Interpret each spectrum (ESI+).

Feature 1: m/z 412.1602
227.1069  14 "C15H15O2+ (loss of C4H11NO7)"; 239.1071  16 "C16H15O2+ (loss of C3H11NO7)"; 241.1227  14 "C16H17O2+ (loss of C3H9NO7)"; 243.1017  16 "C15H15O3+ (loss of C4H11NO6)"; 257.1176  15 "C16H17O3+ (loss of C3H9NO6)"; 271.0971  15 "C16H15O4+ (loss of C3H11NO5)"; 285.1124  27 "C17H17O4+ (loss of C2H9NO5)"; 303.1237  20 "C17H19O5+ (loss of C2H7NO4)"; 313.1073  34 "C18H17O5+ (loss of CH9NO4)"; 313.1438  21; 317.1034  15; 331.1180  47 "C18H19O6+ (loss of CH7NO3)"; 331.1549  22; 341.1025  17 "C19H17O6+ (loss of H9NO3)"; 341.1387  15; 349.1299  39; 359.1128  48 "C19H19O7+ (loss of 2 H2O + NH3)"; 359.1500  36; 377.1241  100 "C19H21O8+ (loss of H2O + NH3)"; 377.1622  37; 394.1507  19 "C19H24NO8+ (loss of H2O)"; 395.1328  80
-> Ion C19H26NO9+, likely [M+NH4]+ of C19H22O9; structure open. Confidence 0.91. Elutes at 3.6 min.

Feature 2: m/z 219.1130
132.0809  5 "C9H10N+ (loss of C3H5NO2)"; 159.0919  80 "C10H11N2+ (loss of C2H4O2)"; 160.0758  100 "C10H10NO+ (loss of C2H5NO)"; 177.1024  41 "C10H13N2O+ (loss of C2H2O)"; 201.1025  21 "C12H13N2O+ (loss of H2O)"; 219.1135  22 "C12H15N2O2+ precursor"
-> Ion C12H15N2O2+, likely [M+H]+ of C12H14N2O2; structure open. Confidence 1.00. Elutes at 3.9 min.
Ranked candidates for C12H14N2O2 [M+H]+: N-Acetylserotonin, CC(=O)NCCc1c[nH]c2ccc(O)cc12, p=0.11; 3a-acetoxyl-1,2,3,3a,8,8a-hexahydropyrrolo-[2,3-b]indol, CC(=O)OC12CCNC1Nc1ccccc12, p=0.03; other, p=0.86

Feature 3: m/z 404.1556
217.0863  26 "C13H13O3+ (loss of C4H13NO7)"; 219.1017  26 "C13H15O3+ (loss of C4H11NO7)"; 231.1011  28 "C14H15O3+ (loss of C3H11NO7)"; 235.0964  24 "C13H15O4+ (loss of C4H11NO6)"; 259.0967  32 "C15H15O4+ (loss of C2H11NO6)"; 263.0916  35 "C14H15O5+ (loss of C3H11NO5)"; 277.1071  40 "C15H17O5+ (loss of C2H9NO5)"; 287.0917  23 "C16H15O5+ (loss of CH11NO5)"; 287.1278  24; 291.0864  32 "C15H15O6+ (loss of C2H11NO4)"; 305.1020  60 "C16H17O6+ (loss of CH9NO4)"; 305.1382  32; 309.0968  30 "C15H17O7+ (loss of C2H9NO3)"; 323.1124  75 "C16H19O7+ (loss of CH7NO3)"; 323.1483  22; 333.0964  32 "C17H17O7+ (loss of H9NO3)"; 333.1334  37; 341.1227  41 "C16H21O8+ (loss of CH5NO2)"; 351.1070  83 "C17H19O8+ (loss of 2 H2O + NH3)"; 351.1446  51; 369.1175  100 "C17H21O9+ (loss of H2O + NH3)"; 369.1552  33
-> Ion C17H26NO10+, likely [M+NH4]+ of C17H22O10; structure open. Confidence 0.95. Elutes at 3.6 min.

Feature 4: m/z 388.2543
87.0442  4 "C4H7O2+"; 89.0598  100 "C4H9O2+ from *CCOCCO"; 133.0860  70 "C6H13O3+ from *CCOCCOCCO"; 177.1123  17 "C8H17O4+ from *CCOCCOCCOCCO"; 371.2279  23 "C16H35O9+ (loss of NH3)"
-> Best structure, with high confidence: Octaethylene glycol, OCCOCCOCCOCCOCCOCCOCCOCCO (C16H34O9, [M+NH4]+). Confidence 0.91. Elutes at 3.5 min.
Ranked candidates for C16H34O9 [M+NH4]+: Octaethylene glycol, OCCOCCOCCOCCOCCOCCOCCOCCO, p=0.91; other, p=0.09

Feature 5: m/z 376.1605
110.0602  47; 111.0442  28 "C6H7O2+"; 138.0551  77; 139.0391  29 "C7H7O3+"; 152.0707  39 "C8H10NO2+"; 153.0550  43 "C8H9O3+"; 170.0813  100 "C8H12NO3+"; 230.1025  97 "C10H16NO5+ (loss of C6H10O4)"; 231.1015  22 "C14H15O3+ (loss of C2H11NO6)"; 235.0963  30 "C13H15O4+ (loss of C3H11NO5)"; 238.1073  33 "C12H16NO4+ (loss of C4H10O5)"; 249.1125  28 "C14H17O4+ (loss of C2H9NO5)"; 263.0918  27 "C14H15O5+ (loss of C2H11NO4)"; 277.1072  44 "C15H17O5+ (loss of CH9NO4)"; 281.1024  30 "C14H17O6+ (loss of C2H9NO3)"; 295.1176  54 "C15H19O6+ (loss of CH7NO3)"; 305.1021  29 "C16H17O6+ (loss of H9NO3)"; 313.1279  33 "C15H21O7+ (loss of CH5NO2)"; 316.1399  31 "C14H22NO7+ (loss of C2H4O2)"; 323.1123  68 "C16H19O7+ (loss of 2 H2O + NH3)"; 341.1232  70 "C16H21O8+ (loss of H2O + NH3)"; 359.1287  23
-> The ion is C16H26NO9+. Confidence 1.00. Elutes at 3.8 min.

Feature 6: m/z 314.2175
89.0598  70 "C4H9O2+"; 93.0700  8 "C7H9+"; 103.0755  100 "C5H11O2+"; 121.1013  6 "C9H13+ (loss of C4H19NO7)"; 133.0861  48 "C6H13O3+ (loss of C7H19NO4)"; 147.1017  28 "C7H15O3+ (loss of C6H17NO4)"; 148.0606  9; 177.1113  11; 215.1064  4; 233.0815  4; 233.1175  6; 236.0917  4; 250.1079  6; 251.0912  5; 261.1098  8; 268.1184  5; 279.0838  7; 279.1199  15; 296.1097  10; 297.0940  9; 297.1305  14; 297.1910  45 "C13H29O7+ (loss of NH3)"
-> Ion C13H32NO7+, likely [M+NH4]+ of C13H28O7; structure open. Confidence 1.00. Elutes at 3.6 min.
Ranked candidates for C13H28O7 [M+NH4]+: hexaethylene glycol monomethyl ether, COCCOCCOCCOCCOCCOCCO, p=0.46; other, p=0.54

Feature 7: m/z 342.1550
87.0442  9 "C4H7O2+"; 89.0598  13 "C4H9O2+"; 103.0390  11 "C4H7O3+"; 113.0598  100 "C6H9O2+"; 117.0547  41 "C5H9O3+"; 131.0704  7 "C6H11O3+"; 133.0860  5 "C6H13O3+"; 307.1174  6 "C16H19O6+ (loss of H2O + NH3)"; 325.1307  6
-> The ion is C16H24NO7+. Confidence 0.99. Elutes at 3.6 min.

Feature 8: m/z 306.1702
86.0602  1 "C4H8NO+"; 96.0808  15 "C6H10N+"; 119.0855  2 "C9H11+ (loss of C8H13NO4)"; 143.0858  1 "C11H11+ (loss of C6H13NO4)"; 173.0599  2 "C11H9O2+ (loss of C6H15NO2)"; 177.0911  2 "C11H13O2+ (loss of C6H11NO2)"; 191.0700  1 "C11H11O3+ (loss of C6H13NO)"; 193.0860  1 "C11H13O3+ (loss of C6H11NO)"; 205.0857  4 "C12H13O3+ (loss of C5H11NO)"; 214.0865  3; 221.0809  2 "C12H13O4+ (loss of C5H11N)"; 228.1042  1; 228.1385  9 "C15H18NO+ (loss of C2H6O3)"; 253.1070  2; 256.1337  13 "C16H18NO2+ (loss of CH6O2)"; 260.1650  6 "C16H22NO2+ (loss of CH2O2)"; 271.1177  2; 273.1363  1; 274.1442  22 "C16H20NO3+ (loss of CH4O)"; 288.1264  2; 288.1598  19 "C17H22NO3+ (loss of H2O)"; 306.1704  100 "C17H24NO4+ precursor"
-> Ion C17H24NO4+, likely [M+H]+ of C17H23NO4; structure open. Confidence 0.89. Elutes at 3.5 min.

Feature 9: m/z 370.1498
113.0598  32 "C6H9O2+"; 117.0547  73 "C5H9O3+"; 129.0547  66 "C6H9O3+"; 157.0498  92 "C7H9O4+"; 201.0916  19 "C13H13O2+ (loss of C4H11NO6)"; 215.1069  20 "C14H15O2+ (loss of C3H9NO6)"; 229.0866  20 "C14H13O3+ (loss of C3H11NO5)"; 243.1024  26 "C15H15O3+ (loss of C2H9NO5)"; 261.1126  22 "C15H17O4+ (loss of C2H7NO4)"; 271.0969  24 "C16H15O4+ (loss of CH9NO4)"; 271.1329  28; 289.1074  54 "C16H17O5+ (loss of CH7NO3)"; 289.1434  30; 307.1187  43 "C16H19O6+ (loss of CH5NO2)"; 317.1023  47 "C17H17O6+ (loss of 2 H2O + NH3)"; 317.1390  46; 335.1133  100 "C17H19O7+ (loss of H2O + NH3)"; 335.1497  58; 352.1403  26 "C17H22NO7+ (loss of H2O)"; 353.1246  82; 353.1616  41; 370.1505  30 "C17H24NO8+ precursor"
-> The ion is C17H24NO8+. Confidence 0.99. Elutes at 3.7 min.

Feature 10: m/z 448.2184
81.0701  11 "C6H9+"; 95.0492  10 "C6H7O+"; 97.0649  56 "C6H9O+"; 107.0493  15 "C7H7O+"; 109.0649  15 "C7H9O+"; 111.0442  10 "C6H7O2+"; 127.0755  34 "C7H11O2+"; 137.0599  30 "C8H9O2+"; 155.0704  63 "C8H11O3+"; 159.0807  12 "C11H11O+"; 177.0911  19 "C11H13O2+"; 187.0755  18 "C12H11O2+"; 205.0861  100 "C12H13O3+"; 223.0966  25 "C12H15O4+"; 235.0959  8 "C13H15O4+"; 263.0912  10; 281.1016  10; 309.0970  8; 331.1546  15 "C19H23O5+ (loss of CH11NO5)"; 347.1494  11 "C19H23O6+ (loss of CH11NO4)"; 359.1495  20 "C20H23O6+ (loss of H11NO4)"; 377.1614  19
-> Ion C20H34NO10+, likely [M+NH4]+ of C20H30O10; structure open. Confidence 0.97. Elutes at 3.7 min.

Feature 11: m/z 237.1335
75.0444  10 "C3H7O2+ (loss of C7H14O4)"; 85.0650  11 "C5H9O+ (loss of C5H12O5)"; 87.0442  8 "C4H7O2+ (loss of C6H14O4)"; 89.0598  27 "C4H9O2+ (loss of C6H12O4)"; 95.0492  53 "C6H7O+ (loss of C4H14O5)"; 97.0649  9 "C6H9O+ (loss of C4H12O5)"; 101.0598  10 "C5H9O2+ (loss of C5H12O4)"; 112.0520  7; 113.0598  35 "C6H9O2+ (loss of C4H12O4)"; 117.0547  99 "C5H9O3+ (loss of C5H12O3)"; 119.0704  36 "C5H11O3+ (loss of C5H10O3)"; 120.0809  7; 123.0441  9 "C7H7O2+ (loss of C3H14O4)"; 127.0754  51 "C7H11O2+ (loss of C3H10O4)"; 131.0704  79 "C6H11O3+ (loss of C4H10O3)"; 133.0860  29 "C6H13O3+ (loss of C4H8O3)"; 141.0547  24 "C7H9O3+ (loss of C3H12O3)"; 145.0861  11 "C7H13O3+ (loss of C3H8O3)"; 155.0704  100 "C8H11O3+ (loss of C2H10O3)"; 161.0811  6 "C7H13O4+ (loss of C3H8O2)"; 187.0968  8 "C9H15O4+ (loss of CH6O2)"; 191.0695  10
-> Ion C10H21O6+, likely [M+H]+ of C10H20O6; structure open. Confidence 1.00. Elutes at 3.5 min.

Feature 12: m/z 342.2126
80.0497  7; 87.0442  9 "C4H7O2+"; 89.0599  14 "C4H9O2+"; 103.0391  15 "C4H7O3+"; 103.0754  4 "C5H11O2+"; 113.0598  100 "C6H9O2+"; 117.0547  59 "C5H9O3+"; 131.0704  8 "C6H11O3+"; 133.0861  5 "C6H13O3+"; 250.1301  6; 282.1339  5; 307.1182  6; 325.1301  5
-> Ion C14H32NO8+, likely [M+NH4]+ of C14H28O8; structure open. Confidence 0.97. Elutes at 3.8 min.

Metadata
Source given for the study: Ocean Environmental Samples
MS platform: Q Exactive
Method: Q Exactive
Title: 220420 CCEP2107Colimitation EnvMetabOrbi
